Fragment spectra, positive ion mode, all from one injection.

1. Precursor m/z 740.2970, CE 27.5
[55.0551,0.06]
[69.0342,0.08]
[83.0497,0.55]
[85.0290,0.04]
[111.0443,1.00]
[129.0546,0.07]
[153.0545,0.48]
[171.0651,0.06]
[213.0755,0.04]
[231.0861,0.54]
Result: C31H50NO19+ fits the precursor and fragments; [M+NH4]+ of C31H46O19. Structure not assigned.
Assigned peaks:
55.0551: C4H7+
69.0342: C4H5O+
83.0497: C5H7O+
85.0290: C4H5O2+
111.0443: C6H7O2+
129.0546: C6H9O3+
153.0545: C8H9O3+
171.0651: C8H11O4+
213.0755: C10H13O5+
231.0861: C10H15O6+

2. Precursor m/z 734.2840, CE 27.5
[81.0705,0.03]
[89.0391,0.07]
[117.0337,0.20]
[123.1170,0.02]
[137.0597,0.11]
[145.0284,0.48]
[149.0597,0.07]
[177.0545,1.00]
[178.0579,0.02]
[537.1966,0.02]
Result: Not annotated.

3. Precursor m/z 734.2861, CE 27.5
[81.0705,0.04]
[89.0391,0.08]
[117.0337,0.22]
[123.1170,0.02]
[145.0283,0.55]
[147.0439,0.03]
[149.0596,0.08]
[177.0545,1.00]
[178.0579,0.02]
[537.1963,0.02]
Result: Level 4: C32H44O18 | [M+NH4]+.
Assigned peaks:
89.0391: C7H5+
117.0337: C8H5O+
145.0283: C9H5O2+
149.0596: C9H9O2+
177.0545: C10H9O3+

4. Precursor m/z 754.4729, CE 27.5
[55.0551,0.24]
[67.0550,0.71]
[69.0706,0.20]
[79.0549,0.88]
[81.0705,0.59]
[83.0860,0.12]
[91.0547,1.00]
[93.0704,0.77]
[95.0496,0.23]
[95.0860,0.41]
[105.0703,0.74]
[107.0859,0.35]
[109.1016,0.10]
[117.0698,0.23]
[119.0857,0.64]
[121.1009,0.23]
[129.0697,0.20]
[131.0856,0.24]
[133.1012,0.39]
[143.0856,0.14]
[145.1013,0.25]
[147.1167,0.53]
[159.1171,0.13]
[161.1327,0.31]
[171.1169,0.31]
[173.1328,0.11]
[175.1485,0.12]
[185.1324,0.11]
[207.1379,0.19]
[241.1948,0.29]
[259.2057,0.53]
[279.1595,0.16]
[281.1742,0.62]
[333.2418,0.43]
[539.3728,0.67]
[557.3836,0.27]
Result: Level 4: C40H64O12 | [M+NH4]+.
Assigned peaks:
55.0551: C4H7+
67.0550: C5H7+
69.0706: C5H9+
79.0549: C6H7+
81.0705: C6H9+
83.0860: C6H11+
91.0547: C7H7+
93.0704: C7H9+
95.0496: C6H7O+
95.0860: C7H11+
105.0703: C8H9+
107.0859: C8H11+
109.1016: C8H13+
117.0698: C9H9+
119.0857: C9H11+
121.1009: C9H13+
129.0697: C10H9+
131.0856: C10H11+
133.1012: C10H13+
143.0856: C11H11+
145.1013: C11H13+
147.1167: C11H15+
159.1171: C12H15+
161.1327: C12H17+
171.1169: C13H15+
173.1328: C13H17+
175.1485: C13H19+
185.1324: C14H17+
207.1379: C13H19O2+
241.1948: C18H25+
259.2057: C18H27O+
279.1595: C16H23O4+
333.2418: C21H33O3+
557.3836: C34H53O6+

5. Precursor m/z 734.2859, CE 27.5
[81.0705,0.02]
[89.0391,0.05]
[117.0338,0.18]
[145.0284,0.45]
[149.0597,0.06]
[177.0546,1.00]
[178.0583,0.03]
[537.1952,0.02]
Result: No confident match or formula.

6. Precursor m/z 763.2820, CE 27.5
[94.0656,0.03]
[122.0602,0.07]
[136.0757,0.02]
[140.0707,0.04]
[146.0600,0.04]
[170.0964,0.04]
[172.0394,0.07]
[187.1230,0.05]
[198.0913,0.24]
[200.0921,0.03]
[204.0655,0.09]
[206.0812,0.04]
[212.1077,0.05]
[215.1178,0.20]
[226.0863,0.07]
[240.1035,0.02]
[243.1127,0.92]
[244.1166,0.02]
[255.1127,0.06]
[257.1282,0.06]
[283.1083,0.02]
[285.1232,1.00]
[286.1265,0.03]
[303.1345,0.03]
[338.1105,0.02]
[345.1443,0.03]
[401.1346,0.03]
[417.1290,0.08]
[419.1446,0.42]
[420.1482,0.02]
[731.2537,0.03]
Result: Not annotated.

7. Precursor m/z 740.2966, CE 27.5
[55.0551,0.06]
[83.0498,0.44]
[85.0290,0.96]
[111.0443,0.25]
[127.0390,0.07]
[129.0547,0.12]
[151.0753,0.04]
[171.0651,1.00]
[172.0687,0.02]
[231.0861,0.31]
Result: Ion C31H50NO19+, likely [M+NH4]+ of C31H46O19; structure open. (p = 0.94).
Assigned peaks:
55.0551: C4H7+
83.0498: C5H7O+
85.0290: C4H5O2+
111.0443: C6H7O2+
127.0390: C6H7O3+
129.0547: C6H9O3+
151.0753: C9H11O2+
171.0651: C8H11O4+
231.0861: C10H15O6+

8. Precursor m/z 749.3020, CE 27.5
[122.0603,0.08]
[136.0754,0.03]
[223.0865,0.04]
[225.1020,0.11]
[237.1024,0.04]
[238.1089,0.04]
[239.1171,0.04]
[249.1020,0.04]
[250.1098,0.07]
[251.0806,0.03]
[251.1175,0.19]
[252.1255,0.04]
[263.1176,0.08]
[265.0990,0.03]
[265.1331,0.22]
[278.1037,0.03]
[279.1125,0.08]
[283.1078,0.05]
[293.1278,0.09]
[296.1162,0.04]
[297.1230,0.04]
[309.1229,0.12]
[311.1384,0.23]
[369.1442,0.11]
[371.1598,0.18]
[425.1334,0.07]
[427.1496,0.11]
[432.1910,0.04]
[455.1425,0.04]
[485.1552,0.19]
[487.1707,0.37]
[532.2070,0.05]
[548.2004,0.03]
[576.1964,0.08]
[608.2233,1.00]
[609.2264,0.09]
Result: Unassigned.

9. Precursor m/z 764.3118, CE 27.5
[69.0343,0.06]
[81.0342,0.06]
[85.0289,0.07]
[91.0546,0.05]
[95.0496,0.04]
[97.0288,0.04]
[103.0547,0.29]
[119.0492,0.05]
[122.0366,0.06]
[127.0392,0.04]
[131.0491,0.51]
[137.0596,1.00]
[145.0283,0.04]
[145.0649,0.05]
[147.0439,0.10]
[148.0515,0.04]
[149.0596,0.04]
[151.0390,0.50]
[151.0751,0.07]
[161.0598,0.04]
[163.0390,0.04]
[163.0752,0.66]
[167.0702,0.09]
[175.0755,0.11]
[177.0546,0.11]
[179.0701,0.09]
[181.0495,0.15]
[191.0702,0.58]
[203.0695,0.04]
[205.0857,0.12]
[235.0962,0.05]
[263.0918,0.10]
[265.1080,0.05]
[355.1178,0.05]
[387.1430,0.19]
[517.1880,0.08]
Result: Ion C37H50NO16+, likely [M+NH4]+ of C37H46O16; structure open. (p = 0.98).
Assigned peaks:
69.0343: C4H5O+
81.0342: C5H5O+
85.0289: C4H5O2+
91.0546: C7H7+
95.0496: C6H7O+
97.0288: C5H5O2+
103.0547: C8H7+
119.0492: C8H7O+
127.0392: C6H7O3+
131.0491: C9H7O+
137.0596: C8H9O2+
145.0283: C9H5O2+
145.0649: C10H9O+
147.0439: C9H7O2+
149.0596: C9H9O2+
151.0390: C8H7O3+
151.0751: C9H11O2+
161.0598: C10H9O2+
163.0390: C9H7O3+
163.0752: C10H11O2+
167.0702: C9H11O3+
175.0755: C11H11O2+
177.0546: C10H9O3+
179.0701: C10H11O3+
181.0495: C9H9O4+
191.0702: C11H11O3+
205.0857: C12H13O3+
235.0962: C13H15O4+
263.0918: C14H15O5+
265.1080: C14H17O5+
355.1178: C20H19O6+

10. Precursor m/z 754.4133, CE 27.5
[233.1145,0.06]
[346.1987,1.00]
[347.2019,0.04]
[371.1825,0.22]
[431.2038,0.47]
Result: No annotation.

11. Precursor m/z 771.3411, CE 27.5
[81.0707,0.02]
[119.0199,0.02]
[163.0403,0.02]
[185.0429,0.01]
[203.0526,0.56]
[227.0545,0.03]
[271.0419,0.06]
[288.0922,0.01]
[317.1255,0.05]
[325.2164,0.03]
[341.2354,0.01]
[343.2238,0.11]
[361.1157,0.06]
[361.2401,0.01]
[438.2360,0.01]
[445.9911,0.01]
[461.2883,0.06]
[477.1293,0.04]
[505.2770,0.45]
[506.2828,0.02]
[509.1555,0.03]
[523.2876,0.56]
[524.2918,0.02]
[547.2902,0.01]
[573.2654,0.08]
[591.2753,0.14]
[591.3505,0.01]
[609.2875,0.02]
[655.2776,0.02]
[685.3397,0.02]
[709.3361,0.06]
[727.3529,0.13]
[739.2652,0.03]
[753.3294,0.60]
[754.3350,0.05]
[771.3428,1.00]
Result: Ion C35H56NaO17+, likely [M+Na]+ of C35H56O17; structure open. (p = 0.96).
Assigned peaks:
203.0526: C6H12NaO6+
227.0545: C10H11O6+
271.0419: C9H12NaO8+
325.2164: C22H29O2+
343.2238: C20H32NaO3+
461.2883: C25H42NaO6+
505.2770: C26H42NaO8+
523.2876: C26H44NaO9+
609.2875: C29H46NaO12+
727.3529: C34H56NaO15+ loss of CO2
753.3294: C35H54NaO16+ loss of H2O
771.3428: C35H56NaO17+ precursor

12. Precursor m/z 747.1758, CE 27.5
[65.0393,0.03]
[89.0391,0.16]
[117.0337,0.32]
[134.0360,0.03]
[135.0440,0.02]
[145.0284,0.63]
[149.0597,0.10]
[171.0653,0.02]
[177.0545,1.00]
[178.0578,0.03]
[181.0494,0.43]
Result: No confident match or formula.

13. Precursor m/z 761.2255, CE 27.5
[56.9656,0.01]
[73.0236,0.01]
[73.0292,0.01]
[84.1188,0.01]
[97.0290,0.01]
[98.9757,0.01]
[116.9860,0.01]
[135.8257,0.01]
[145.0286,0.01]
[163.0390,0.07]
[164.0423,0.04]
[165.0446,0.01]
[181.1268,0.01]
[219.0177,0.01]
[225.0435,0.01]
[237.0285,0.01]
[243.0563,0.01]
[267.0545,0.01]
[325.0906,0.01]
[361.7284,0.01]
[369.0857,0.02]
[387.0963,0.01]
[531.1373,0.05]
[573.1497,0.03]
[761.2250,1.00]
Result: No confident match or formula.

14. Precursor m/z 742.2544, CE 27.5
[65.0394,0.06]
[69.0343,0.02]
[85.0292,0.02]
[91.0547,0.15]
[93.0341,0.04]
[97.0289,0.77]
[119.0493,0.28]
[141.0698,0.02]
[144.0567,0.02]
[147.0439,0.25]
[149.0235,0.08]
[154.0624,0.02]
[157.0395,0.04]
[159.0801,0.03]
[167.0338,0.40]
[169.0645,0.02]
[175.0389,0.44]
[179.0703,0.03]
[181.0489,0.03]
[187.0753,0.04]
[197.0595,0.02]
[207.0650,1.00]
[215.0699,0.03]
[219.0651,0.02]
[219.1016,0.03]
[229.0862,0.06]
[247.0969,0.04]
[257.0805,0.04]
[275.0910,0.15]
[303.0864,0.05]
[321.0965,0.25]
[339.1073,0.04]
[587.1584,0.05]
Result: Ion C33H44NO18+, likely [M+NH4]+ of C33H40O18; structure open. (p = 0.95).
Assigned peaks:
65.0394: C5H5+
91.0547: C7H7+
93.0341: C6H5O+
97.0289: C5H5O2+
119.0493: C8H7O+
147.0439: C9H7O2+
149.0235: C8H5O3+
167.0338: C8H7O4+
175.0389: C10H7O3+
207.0650: C11H11O4+
229.0862: C14H13O3+
247.0969: C14H15O4+
275.0910: C15H15O5+
303.0864: C16H15O6+
321.0965: C16H17O7+
339.1073: C16H19O8+

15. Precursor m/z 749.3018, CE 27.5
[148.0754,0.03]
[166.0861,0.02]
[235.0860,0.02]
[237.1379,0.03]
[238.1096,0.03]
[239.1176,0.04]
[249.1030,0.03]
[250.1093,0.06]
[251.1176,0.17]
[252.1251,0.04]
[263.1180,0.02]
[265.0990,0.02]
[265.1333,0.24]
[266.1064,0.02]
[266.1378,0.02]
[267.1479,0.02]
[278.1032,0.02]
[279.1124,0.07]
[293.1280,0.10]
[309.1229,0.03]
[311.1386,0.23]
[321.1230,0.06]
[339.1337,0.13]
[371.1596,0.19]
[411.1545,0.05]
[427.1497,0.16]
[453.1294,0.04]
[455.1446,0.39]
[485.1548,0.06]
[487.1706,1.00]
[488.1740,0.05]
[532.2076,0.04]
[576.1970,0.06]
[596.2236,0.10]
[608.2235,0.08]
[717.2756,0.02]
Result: Unassigned.

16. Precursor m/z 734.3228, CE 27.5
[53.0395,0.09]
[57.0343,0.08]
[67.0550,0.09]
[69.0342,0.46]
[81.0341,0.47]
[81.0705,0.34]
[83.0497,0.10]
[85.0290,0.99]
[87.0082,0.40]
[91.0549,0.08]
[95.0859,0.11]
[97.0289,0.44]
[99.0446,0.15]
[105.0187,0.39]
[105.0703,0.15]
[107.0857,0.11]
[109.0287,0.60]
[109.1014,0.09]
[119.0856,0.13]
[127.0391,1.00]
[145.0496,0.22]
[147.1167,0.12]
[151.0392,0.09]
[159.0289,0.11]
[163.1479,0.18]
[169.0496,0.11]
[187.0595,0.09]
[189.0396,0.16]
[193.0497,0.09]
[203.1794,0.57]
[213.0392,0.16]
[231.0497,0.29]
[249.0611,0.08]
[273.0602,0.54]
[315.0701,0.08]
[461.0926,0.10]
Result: Ion C33H52NO17+, likely [M+NH4]+ of C33H48O17; structure open. (p = 0.96).
Assigned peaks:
53.0395: C4H5+
57.0343: C3H5O+
67.0550: C5H7+
69.0342: C4H5O+
81.0341: C5H5O+
81.0705: C6H9+
83.0497: C5H7O+
85.0290: C4H5O2+
87.0082: C3H3O3+
91.0549: C7H7+
95.0859: C7H11+
97.0289: C5H5O2+
99.0446: C5H7O2+
105.0187: C3H5O4+
105.0703: C8H9+
107.0857: C8H11+
109.0287: C6H5O2+
109.1014: C8H13+
119.0856: C9H11+
127.0391: C6H7O3+
145.0496: C6H9O4+
147.1167: C11H15+
151.0392: C8H7O3+
159.0289: C6H7O5+
163.1479: C12H19+
169.0496: C8H9O4+
187.0595: C8H11O5+
189.0396: C7H9O6+
193.0497: C10H9O4+
203.1794: C15H23+
213.0392: C9H9O6+
231.0497: C9H11O7+
249.0611: C9H13O8+
273.0602: C11H13O8+
461.0926: C18H21O14+

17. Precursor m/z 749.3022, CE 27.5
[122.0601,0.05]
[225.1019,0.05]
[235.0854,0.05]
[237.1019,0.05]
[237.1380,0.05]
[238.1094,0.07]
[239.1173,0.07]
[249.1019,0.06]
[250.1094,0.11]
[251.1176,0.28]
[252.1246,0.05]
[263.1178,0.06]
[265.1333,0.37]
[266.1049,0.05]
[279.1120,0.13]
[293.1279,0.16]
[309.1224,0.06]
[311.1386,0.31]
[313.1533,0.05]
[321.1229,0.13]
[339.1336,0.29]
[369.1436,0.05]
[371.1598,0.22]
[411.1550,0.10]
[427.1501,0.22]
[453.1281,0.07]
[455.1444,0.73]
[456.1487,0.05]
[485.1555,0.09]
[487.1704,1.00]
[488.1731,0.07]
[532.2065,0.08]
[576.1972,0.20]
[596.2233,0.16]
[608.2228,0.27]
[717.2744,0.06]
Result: No confident match or formula.

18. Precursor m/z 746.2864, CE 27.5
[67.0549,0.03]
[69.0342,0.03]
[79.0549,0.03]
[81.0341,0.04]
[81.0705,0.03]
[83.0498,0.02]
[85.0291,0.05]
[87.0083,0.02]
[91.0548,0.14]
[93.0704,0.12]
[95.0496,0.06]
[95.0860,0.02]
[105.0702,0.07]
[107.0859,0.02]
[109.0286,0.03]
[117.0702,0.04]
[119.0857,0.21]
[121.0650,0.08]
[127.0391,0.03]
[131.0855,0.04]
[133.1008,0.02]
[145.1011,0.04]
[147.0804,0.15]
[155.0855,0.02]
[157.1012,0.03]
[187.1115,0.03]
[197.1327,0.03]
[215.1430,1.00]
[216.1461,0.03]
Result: Ion formula probably C33H48NO18+. (p = 0.63).
Assigned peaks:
85.0291: C4H5O2+
91.0548: C7H7+
93.0704: C7H9+
95.0496: C6H7O+
105.0702: C8H9+
119.0857: C9H11+
121.0650: C8H9O+
131.0855: C10H11+
145.1011: C11H13+
147.0804: C10H11O+
215.1430: C15H19O+

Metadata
Source given for the study: Leonurus japonicus
Instrument: Q Exactive
Project: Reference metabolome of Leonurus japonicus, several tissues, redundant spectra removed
